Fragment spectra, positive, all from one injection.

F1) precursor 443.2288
60.0560:183 72.0810:699[C4H10N+] 97.0760:171[C5H9N2+] 107.0491:100[C7H7O+] 114.1027:999[C5H12N3+] 115.1059:51 131.1293:481[C5H15N4+] 132.1328:31 225.0909:157[C15H13O2+] 260.1277:61[C15H18NO3+] 267.1013:131[C17H15O3+] 285.1118:50[C17H17O4+] 295.0963:41[C18H15O4+] 303.1339:42[C16H19N2O4+] 319.1769:39 384.1805:37 425.2180:43[C23H29N4O4+ (loss of H2O)] 443.2286:733[precursor]
Identity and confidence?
Likely formula C23H30N4O5 ([M+H]+, ion C23H31N4O5+). RT 172 s.

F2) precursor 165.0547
84.9598:877 91.0542:39 95.0491:235[C6H7O+ (loss of C3H2O2)] 102.9703:171 119.0493:375[C8H7O+ (loss of CH2O2)] 120.0809:40 120.9808:56 121.0649:33 123.0442:999[C7H7O2+ (loss of C2H2O)] 124.0476:81 125.9865:48 142.9783:27 143.0024:38 143.9969:50 147.0442:178[C9H7O2+ (loss of H2O)] 148.0477:25 150.0915:26 165.0551:45[precursor]
Best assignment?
Composition C9H9O3+; not identified further. RT 22 s.

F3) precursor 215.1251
72.0810:156[C4H10N+] 80.9479:97 84.0809:32 84.9597:34 86.0965:91 90.9766:32 97.0508:43 100.0757:26 102.0549:43[C4H8NO2+] 116.0706:137 139.0729:999 140.0701:35 140.0763:50 151.0728:187 153.0883:118 171.0990:43 192.9778:43 215.1251:269[precursor]
Best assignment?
Likely formula C7H14N6O2 ([M+H]+, ion C7H15N6O2+). RT 30 s.
Candidates for C7H14N6O2 [M+H]+, with the chance of each: 2-N,2-N-bis(methoxymethyl)-1,3,5-triazine-2,4,6-triamine, COCN(COC)c1nc(N)nc(N)n1, p=0.30; 2-N,4-N-bis(methoxymethyl)-1,3,5-triazine-2,4,6-triamine, COCNc1nc(N)nc(NCOC)n1, p=0.30; not listed, p=0.40

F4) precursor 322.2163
55.0824:8 91.8875:12 91.8900:10 123.0807:27[C8H11O+] 135.0804:9[C9H11O+] 144.1800:10 153.1870:10 184.1121:10[C13H14N+] 187.1358:15 188.0464:10 200.1438:168[C14H18N+] 201.1472:21 211.1356:30[C15H17N+•] 212.1436:100[C15H18N+] 213.1506:18[C15H19N+•] 322.2165:999[precursor]
What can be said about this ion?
Best ion formula, uncertain: C22H28NO+. RT 250 s.

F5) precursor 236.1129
57.0338:65[C3H5O+] 86.0965:280 90.9767:412 91.8883:109 98.9746:66 101.0597:138[C5H9O2+] 126.1280:180 129.0523:69 131.9514:81 143.8580:89 159.0652:999[C7H11O4+ (loss of C2H7NO2)] 172.9776:117 179.1068:91 203.8846:66 213.9233:221 219.8480:70 221.0915:73 233.8777:72
Annotation?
Composition C9H18NO6+; not identified further. RT 175 s.

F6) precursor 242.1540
84.0444:62[C4H6NO+] 86.0965:106[C5H12N+] 91.8877:43 93.0699:51[C7H9+] 95.0078:38 102.0913:148[C5H12NO+] 106.9507:49 115.9793:49 121.0649:999[C8H9O+] 122.0681:102 122.0965:668[C8H12N+] 123.1170:82[C9H15+] 132.1022:72 137.8930:48 159.9690:44 199.9496:51 202.1631:42 242.1536:717[precursor]
Annotation?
Composition C16H20NO+; not identified further. RT 138 s.

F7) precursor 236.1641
57.0704:44[C4H9+] 90.9766:145 109.1012:52[C8H13+] 119.0493:75[C8H7O+] 121.0888:269[C8H11N+•] 122.0965:72[C8H12N+] 123.0806:42[C8H11O+] 134.0967:82[C9H12N+] 172.9776:137 177.1275:42[C12H17O+ (loss of C2H5NO)] 179.1069:40[C11H15O2+ (loss of C3H7N)] 190.1593:999[C13H20N+ (loss of CH2O2)] 191.1625:115 191.1706:44 191.1796:40 196.1003:39 214.0035:42 236.1640:344[precursor]
Best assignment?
Likely formula C14H21NO2 ([M+H]+, ion C14H22NO2+). RT 289 s.
Candidates for C14H21NO2 [M+H]+, with the chance of each: 2-(2,6-dimethylanilino)-4-methylpentanoic acid, Cc1cccc(C)c1NC(CC(C)C)C(=O)O, p=0.11; 2-(3,5-dimethylanilino)-4-methylpentanoic acid, Cc1cc(C)cc(NC(CC(C)C)C(=O)O)c1, p=0.06; not listed, p=0.83

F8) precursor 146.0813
72.0810:73[C4H10N+ (loss of C2H2O3)] 84.0808:33 84.9597:44 86.0600:999[C4H8NO+ (loss of C2H4O2)] 86.0964:79 87.0441:69[C4H7O2+ (loss of C2H5NO)] 87.0634:51 88.9525:35 97.0076:77 100.0757:46[C5H10NO+ (loss of CH2O2)] 100.1120:489 101.1154:67 118.9674:40 122.0193:167 123.9645:118 128.0193:70 128.1071:93 130.0081:68
What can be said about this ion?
Likely formula C6H11NO3 ([M+H]+, ion C6H12NO3+). RT 25 s.
Candidates for C6H11NO3 [M+H]+, with the chance of each: 4-acetamidobutanoate, CC(=O)NCCCC(=O)O, p=0.24; not listed, p=0.76

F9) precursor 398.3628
55.0547:42[C4H7+] 67.0545:25 69.0701:83[C5H9+] 81.0700:41[C6H9+] 83.0856:59[C6H11+] 95.0854:44[C7H11+] 97.1012:44[C7H13+] 109.1012:26 309.2785:999[C20H37O2+ (loss of C4H11NO)] 310.2819:256 311.2847:21 398.3625:242[precursor]
Annotation?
Composition C24H48NO3+; not identified further. Likely class: Fatty Acyls. RT 329 s.
Candidates for C24H48NO3 [M]+, with the chance of each: CCCCCCCCC=CCCCCCCCC(=O)OCC[N+](C)(C)CCO, p=0.46; not listed, p=0.54

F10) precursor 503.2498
60.0561:133 72.0811:659[C4H10N+] 89.0598:68 91.8887:73 97.0760:116[C5H9N2+] 104.0343:66[C3H6NO3+] 114.1027:999[C5H12N3+] 131.1293:397[C5H15N4+] 137.0600:206[C8H9O2+] 199.9903:59 219.0651:79[C12H11O4+] 277.2462:66 285.1125:172[C17H17O4+] 327.1228:195[C19H19O5+] 345.1319:86 423.1751:72 462.8907:76 503.2503:496[precursor]
Identity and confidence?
Likely formula C25H34N4O7 ([M+H]+, ion C25H35N4O7+). RT 173 s.

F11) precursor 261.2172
60.0194:45 80.9479:131 90.9766:439 99.0805:70[C6H11O+] 101.0596:64[C5H9O2+] 127.0756:74[C7H11O2+] 152.1435:66[C10H18N+] 186.8203:55 191.1075:141 198.1492:999[C11H20NO2+ (loss of C2H9NO)] 227.1285:115
Identity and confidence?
Composition C13H29N2O3+; not identified further. Another ion of the same compound would help confirm this. RT 195 s.

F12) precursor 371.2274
87.0441:41[C4H7O2+] 89.0597:999[C4H9O2+] 90.0630:41 133.0861:581[C6H13O3+] 134.0894:43 177.1123:106[C8H17O4+] 371.2271:41[precursor]
What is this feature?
Composition C16H35O9+; not identified further. Likely class: Organooxygen compounds. RT 143 s.

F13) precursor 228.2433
57.0597:7 57.0703:33[C4H9+] 58.0656:82[C3H8N+] 60.0560:25 62.0604:14 67.0546:8[C5H7+] 71.0858:22[C5H11+] 81.0700:12[C6H9+] 83.0857:12[C6H11+] 85.1013:8[C6H13+] 90.9767:8 95.0855:30[C7H11+] 97.1011:7[C7H13+] 109.1012:18[C8H13+] 175.1482:16 186.2219:15[C12H28N+ (loss of CH2N2)] 212.2375:10 228.2433:999[precursor]
What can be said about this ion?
Likely formula C13H29N3 ([M+H]+, ion C13H30N3+). Likely class: Organonitrogen compounds. RT 270 s.
Candidates for C13H29N3 [M+H]+, with the chance of each: Dodecylguanidine, CCCCCCCCCCCCNC(=N)N, p=0.17; not listed, p=0.83

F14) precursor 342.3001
55.0547:36 57.0703:21 69.0701:72[C5H9+] 80.9480:32 81.0700:31 83.0856:41[C6H11+] 89.0597:28 90.9767:35 93.0698:28 95.0855:29 109.1013:63[C8H13+] 121.1013:25 240.2321:26 253.2161:999[C16H29O2+ (loss of C4H11NO)] 254.2195:212 342.3003:265[precursor]
Best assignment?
Composition C20H40NO3+; not identified further. RT 280 s.
Candidates for C20H40NO3 [M]+, with the chance of each: CCCCC=CCCCCCCCC(=O)OCC[N+](C)(C)CCO (in silico), p=0.15; not listed, p=0.85

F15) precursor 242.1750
90.9766:387 95.0855:275[C7H11+] 97.0648:335[C6H9O+] 100.1121:366 106.9507:259 107.9667:531 121.1015:340[C9H13+] 123.0806:424[C8H11O+] 159.9693:351 161.1326:999[C12H17+ (loss of CH7NO3)] 169.0861:422[C9H13O3+ (loss of C4H11N)] 171.1168:221[C13H15+ (loss of H9NO3)] 179.1431:533[C12H19O+ (loss of CH5NO2)] 189.1272:578[C13H17O+ (loss of 2 H2O + NH3)] 207.1380:292[C13H19O2+ (loss of H2O + NH3)] 225.1487:470[C13H21O3+ (loss of NH3)] 226.1804:351 242.1748:324[precursor]
Identity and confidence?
Composition C13H24NO3+; not identified further. RT 208 s.

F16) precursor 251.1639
80.9480:140 117.0701:64[C9H9+] 119.0858:209[C9H11+] 121.1013:118[C9H13+] 123.0805:328[C8H11O+] 131.0857:78[C10H11+] 141.0912:87[C8H13O2+] 175.1481:126[C13H19+ (loss of C2H4O3)] 185.1325:196[C14H17+ (loss of CH6O3)] 187.1482:313[C14H19+ (loss of CH2O2 + H2O)] 203.1432:659[C14H19O+ (loss of CH4O2)] 204.1465:70 215.1429:256[C15H19O+ (loss of 2 H2O)] 221.1534:999[C14H21O2+ (loss of CH2O)] 222.1572:107 233.1535:480[C15H21O2+ (loss of H2O)] 234.1570:73 251.1636:131[precursor]
Which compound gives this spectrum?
Likely formula C15H22O3 ([M+H]+, ion C15H23O3+). RT 265 s.

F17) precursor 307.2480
57.0704:185[C4H9+] 71.0858:282[C5H11+] 89.0597:999[C4H9O2+] 90.0631:36 90.9766:130 91.8898:33 107.0704:60[C4H11O3+] 121.9680:24 133.0862:474[C6H13O3+] 134.0896:22 151.0966:65[C6H15O4+] 157.8432:27 177.1125:30 187.1712:27 195.1232:305[C8H19O5+]
Annotation?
Composition C16H35O5+; not identified further. Likely class: Organooxygen compounds. RT 282 s.

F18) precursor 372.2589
87.0440:29 89.0597:999[C4H9O2+] 90.0630:54 90.9766:97 133.0861:778[C6H13O3+] 134.0894:64 177.1123:200[C8H17O4+] 221.1387:32 239.1489:26 327.2012:501[C14H31O8+ (loss of C2H7N)] 328.2048:74 372.2583:59[precursor]
Identity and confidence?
Likely formula C16H34O8 ([M+NH4]+, ion C16H38NO8+). Likely class: Organooxygen compounds. RT 134 s.
Candidates for C16H34O8 [M+NH4]+, with the chance of each: CCOCCOCCOCCOCCOCCOCCOCCO, p=0.20; not listed, p=0.80

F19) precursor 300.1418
70.0654:242[C4H8N+] 89.0596:91[C4H9O2+] 97.0282:54[C5H5O2+] 98.0600:56[C5H8NO+] 121.0649:999[C8H9O+] 140.0707:163[C7H10NO2+] 147.0526:50 150.0912:117[C9H12NO+] 158.0815:152[C7H12NO3+] 162.0759:63[C6H12NO4+] 174.9057:41 176.0653:65 237.1227:148 264.1228:44 265.1176:107 282.1332:937 283.1292:404 300.1436:131[precursor]
Annotation?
Likely formula C12H23NO6 ([M+Na]+, ion C12H23NNaO6+). Another ion of the same compound would help confirm this. RT 22 s.

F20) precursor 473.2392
60.0560:139 72.0810:659[C4H10N+] 73.0843:30 97.0760:152[C5H9N2+] 107.0492:53[C7H7O+] 114.1027:999[C5H12N3+] 115.0867:36 115.1060:73 131.1293:390[C5H15N4+] 255.1015:227[C16H15O3+] 256.1050:48 297.1120:336[C18H17O4+] 298.1151:69 315.1223:93[C18H19O5+] 316.1258:33 325.1069:56[C19H17O5+] 414.1896:43 473.2392:489[precursor]
What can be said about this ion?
Likely formula C24H32N4O6 ([M+H]+, ion C24H33N4O6+). RT 170 s.

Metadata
Sample origin: Homo sapiens
Mass spectrometer: Q Exactive
This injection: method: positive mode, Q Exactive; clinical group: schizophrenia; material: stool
Title: Schizophrenia and aging study
